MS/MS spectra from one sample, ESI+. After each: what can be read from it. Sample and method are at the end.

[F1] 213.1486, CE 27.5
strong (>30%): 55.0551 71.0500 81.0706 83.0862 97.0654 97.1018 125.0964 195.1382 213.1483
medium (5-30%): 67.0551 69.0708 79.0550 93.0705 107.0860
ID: Ion formula C12H21O3+; adduct and structure open. Confidence 1.00.

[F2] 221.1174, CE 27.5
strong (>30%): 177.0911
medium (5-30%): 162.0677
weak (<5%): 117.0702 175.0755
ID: Ion formula C13H17O3+; adduct and structure open. Confidence 1.00.

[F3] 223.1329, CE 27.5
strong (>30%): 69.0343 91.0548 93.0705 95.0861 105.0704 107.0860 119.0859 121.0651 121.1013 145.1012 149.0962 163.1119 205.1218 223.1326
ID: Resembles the [M+H-2H2O]+ spectrum of Dihydroartemisinin (CC1CCC2C(C)C(O)OC3OC4(C)CCC1C32OO4, m/z 249.1485); the precursor differs by -C2H2. That gives C13H19O3+. The link is tentative.

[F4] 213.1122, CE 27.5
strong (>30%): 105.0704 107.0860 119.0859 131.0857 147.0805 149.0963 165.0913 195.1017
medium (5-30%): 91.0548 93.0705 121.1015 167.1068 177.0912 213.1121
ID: C11H17O4+; most likely C11H16O4 as [M+H]+. No structure assigned. Confidence 0.90.

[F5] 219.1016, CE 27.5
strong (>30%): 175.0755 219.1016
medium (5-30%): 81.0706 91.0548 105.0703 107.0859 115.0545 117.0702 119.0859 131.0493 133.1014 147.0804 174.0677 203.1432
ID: Ion formula C13H15O3+; adduct and structure open. Confidence 1.00.

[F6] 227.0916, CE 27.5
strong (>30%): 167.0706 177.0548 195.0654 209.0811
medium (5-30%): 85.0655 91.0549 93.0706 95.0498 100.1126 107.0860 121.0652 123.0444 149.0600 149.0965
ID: C11H15O5+; most likely C11H14O5 as [M+H]+. No structure assigned. Confidence 0.84.

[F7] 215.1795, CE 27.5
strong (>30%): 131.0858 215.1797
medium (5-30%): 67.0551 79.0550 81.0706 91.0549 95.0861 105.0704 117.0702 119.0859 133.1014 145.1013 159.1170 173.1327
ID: Ion formula C16H23+; adduct and structure open. Confidence 1.00.

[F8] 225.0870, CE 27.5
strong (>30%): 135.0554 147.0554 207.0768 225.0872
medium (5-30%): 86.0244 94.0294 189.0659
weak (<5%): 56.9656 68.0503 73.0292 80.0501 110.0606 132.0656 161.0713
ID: C10H13N2O4+; most likely C10H12N2O4 as [M+H]+. No structure assigned. Confidence 0.90.

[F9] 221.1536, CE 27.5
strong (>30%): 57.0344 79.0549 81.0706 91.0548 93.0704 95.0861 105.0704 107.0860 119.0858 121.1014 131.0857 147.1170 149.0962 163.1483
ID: Ion formula C14H21O2+; adduct and structure open. Confidence 1.00.

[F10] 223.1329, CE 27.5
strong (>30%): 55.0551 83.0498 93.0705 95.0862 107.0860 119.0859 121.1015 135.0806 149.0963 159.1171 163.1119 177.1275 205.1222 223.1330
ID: Ion formula C13H19O3+; adduct and structure open. Confidence 1.00.

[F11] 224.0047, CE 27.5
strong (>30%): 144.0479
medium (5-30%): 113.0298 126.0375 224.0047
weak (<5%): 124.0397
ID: Ion C6H10NO4S2+; neutral C6H9NO4S2, RDBE 3; structure open.

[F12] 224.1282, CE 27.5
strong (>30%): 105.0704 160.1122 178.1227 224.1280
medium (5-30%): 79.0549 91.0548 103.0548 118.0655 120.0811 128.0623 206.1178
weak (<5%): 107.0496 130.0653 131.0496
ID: Ion formula C12H18NO3+; adduct and structure open. Confidence 1.00.

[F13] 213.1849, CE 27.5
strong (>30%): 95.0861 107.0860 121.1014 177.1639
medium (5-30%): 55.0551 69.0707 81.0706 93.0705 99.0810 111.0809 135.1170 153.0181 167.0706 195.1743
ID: Ion formula C13H25O2+; adduct and structure open. Confidence 1.00.

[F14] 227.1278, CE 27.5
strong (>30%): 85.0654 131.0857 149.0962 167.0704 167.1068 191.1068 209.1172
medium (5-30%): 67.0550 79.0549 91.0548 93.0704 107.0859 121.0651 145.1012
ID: [M+H]+ of C12H18O4. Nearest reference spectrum 12-hydroxyjasmonic acid, O=C(O)CC1CCC(=O)C1CC=CCCO; the fit is partial, so an isomer is as likely.

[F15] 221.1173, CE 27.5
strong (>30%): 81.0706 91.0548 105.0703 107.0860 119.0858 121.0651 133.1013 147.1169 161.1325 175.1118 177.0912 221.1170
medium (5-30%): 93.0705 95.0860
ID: C13H17O3+; most likely C13H16O3 as [M+H]+. No structure assigned. Confidence 0.78.

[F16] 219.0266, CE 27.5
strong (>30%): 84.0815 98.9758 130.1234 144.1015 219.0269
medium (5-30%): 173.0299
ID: No confident match or formula.

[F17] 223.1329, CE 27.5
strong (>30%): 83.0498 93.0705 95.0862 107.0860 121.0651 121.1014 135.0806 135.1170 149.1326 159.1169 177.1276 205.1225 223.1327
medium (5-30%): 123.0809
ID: Level 3: related to the [M+H]+ ion of Eremofortin B, CC(C)=C1CC2(C)C(=CC1=O)C1OC1C(O)C2C, with -C2H2 (-26.0157 Da). Ion C13H19O3+, neutral C13H18O3. Likely change: C2H2 fewer. Treat the relationship as a lead only.

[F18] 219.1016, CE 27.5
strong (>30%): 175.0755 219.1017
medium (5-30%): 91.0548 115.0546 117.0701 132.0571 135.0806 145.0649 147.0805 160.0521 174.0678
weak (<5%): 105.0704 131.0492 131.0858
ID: Ion formula C13H15O3+; adduct and structure open. Confidence 1.00.

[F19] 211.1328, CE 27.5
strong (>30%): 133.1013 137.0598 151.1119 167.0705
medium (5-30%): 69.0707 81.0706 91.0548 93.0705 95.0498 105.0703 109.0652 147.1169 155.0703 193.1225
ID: [M+H]+, C12H18O3, CCC=CCC1C(=O)CCC1CC(=O)O, Jasmonic acid [level 2].

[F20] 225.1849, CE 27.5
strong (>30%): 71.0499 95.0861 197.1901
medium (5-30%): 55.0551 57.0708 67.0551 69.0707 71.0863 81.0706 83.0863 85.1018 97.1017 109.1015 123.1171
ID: Ion formula C14H25O2+; adduct and structure open. Class: Fatty Acyls. Confidence 1.00.

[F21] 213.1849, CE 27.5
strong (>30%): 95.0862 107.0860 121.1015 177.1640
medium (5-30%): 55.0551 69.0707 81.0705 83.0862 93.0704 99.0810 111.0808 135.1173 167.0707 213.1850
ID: Ion formula C13H25O2+; adduct and structure open. Confidence 1.00.

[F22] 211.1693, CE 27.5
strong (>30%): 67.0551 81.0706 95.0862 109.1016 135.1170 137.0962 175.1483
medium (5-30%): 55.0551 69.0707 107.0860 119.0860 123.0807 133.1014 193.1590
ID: Ion formula C13H23O2+; adduct and structure open. Confidence 1.00.

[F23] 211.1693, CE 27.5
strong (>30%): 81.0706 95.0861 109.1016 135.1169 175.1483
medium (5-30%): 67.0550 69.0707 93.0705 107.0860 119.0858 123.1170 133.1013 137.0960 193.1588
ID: Ion formula C13H23O2+; adduct and structure open. Confidence 1.00.

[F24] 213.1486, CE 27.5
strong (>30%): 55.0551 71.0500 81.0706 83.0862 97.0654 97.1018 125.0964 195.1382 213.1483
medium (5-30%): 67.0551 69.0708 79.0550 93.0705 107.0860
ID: Ion formula C12H21O3+; adduct and structure open. Confidence 1.00.

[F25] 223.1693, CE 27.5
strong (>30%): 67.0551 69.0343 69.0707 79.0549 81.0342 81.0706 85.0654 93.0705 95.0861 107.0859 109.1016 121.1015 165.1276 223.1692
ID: C14H23O2+; most likely C14H22O2 as [M+H]+. No structure assigned. Confidence 0.93.

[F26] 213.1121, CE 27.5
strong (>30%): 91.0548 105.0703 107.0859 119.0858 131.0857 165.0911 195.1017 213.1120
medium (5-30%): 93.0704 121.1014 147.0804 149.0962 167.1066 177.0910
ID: C11H17O4+; most likely C11H16O4 as [M+H]+. No structure assigned. Confidence 0.90.

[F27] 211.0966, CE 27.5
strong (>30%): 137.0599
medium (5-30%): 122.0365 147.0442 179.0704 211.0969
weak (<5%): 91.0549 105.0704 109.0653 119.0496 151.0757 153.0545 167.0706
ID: C11H15O4+; most likely C11H14O4 as [M+H]+. No structure assigned. Confidence 0.86.
Possible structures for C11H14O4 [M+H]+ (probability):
- COC(=O)CCc1ccc(O)c(OC)c1, p=0.49
- something else, p=0.51

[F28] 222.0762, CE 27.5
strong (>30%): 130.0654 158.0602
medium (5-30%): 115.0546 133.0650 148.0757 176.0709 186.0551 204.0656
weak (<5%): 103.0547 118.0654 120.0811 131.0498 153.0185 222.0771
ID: C11H12NO4+; most likely C11H11NO4 as [M+H]+. No structure assigned. Confidence 0.95.

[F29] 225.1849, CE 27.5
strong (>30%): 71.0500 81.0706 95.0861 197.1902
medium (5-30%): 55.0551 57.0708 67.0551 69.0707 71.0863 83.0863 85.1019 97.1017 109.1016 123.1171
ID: Ion formula C14H25O2+; adduct and structure open. Class: Fatty Acyls. Confidence 1.00.

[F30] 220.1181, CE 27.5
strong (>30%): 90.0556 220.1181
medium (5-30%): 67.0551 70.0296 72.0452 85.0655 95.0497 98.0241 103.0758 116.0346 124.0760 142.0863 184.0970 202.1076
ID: Putatively pantothenic acid (C9H17NO5, [M+H]+): CC(C)(CO)C(O)C(=O)NCCC(=O)O.

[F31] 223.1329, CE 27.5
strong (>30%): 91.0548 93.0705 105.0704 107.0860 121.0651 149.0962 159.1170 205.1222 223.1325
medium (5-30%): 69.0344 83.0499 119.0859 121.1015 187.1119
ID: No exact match. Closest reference: Dihydroartemisinin, CC1CCC2C(C)C(O)OC3OC4(C)CCC1C32OO4 ([M+H-2H2O]+ 249.1485), shifted by -26.0157 (-C2H2). That gives C13H19O3+. The formula is firmer than the structure.

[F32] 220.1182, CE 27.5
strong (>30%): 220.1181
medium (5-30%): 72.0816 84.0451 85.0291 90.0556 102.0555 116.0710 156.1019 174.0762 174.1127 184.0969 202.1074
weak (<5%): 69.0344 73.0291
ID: C9H18NO5+; most likely C9H17NO5 as [M+H]+. No structure assigned. Confidence 0.92.
Possible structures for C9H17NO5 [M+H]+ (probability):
- 2-(2-hydroxybutylamino)pentanedioic acid, CCC(O)CNC(CCC(=O)O)C(=O)O, p=0.07
- pantothenic acid, CC(C)(CO)C(O)C(=O)NCCC(=O)O, p=0.05
- something else, p=0.88

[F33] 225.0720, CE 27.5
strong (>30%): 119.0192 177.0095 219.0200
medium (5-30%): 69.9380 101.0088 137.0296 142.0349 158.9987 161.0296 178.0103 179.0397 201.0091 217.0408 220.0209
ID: Unassigned.

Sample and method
Study organism: Syzygium hancei
Mass spectrometer: Q Exactive
Title: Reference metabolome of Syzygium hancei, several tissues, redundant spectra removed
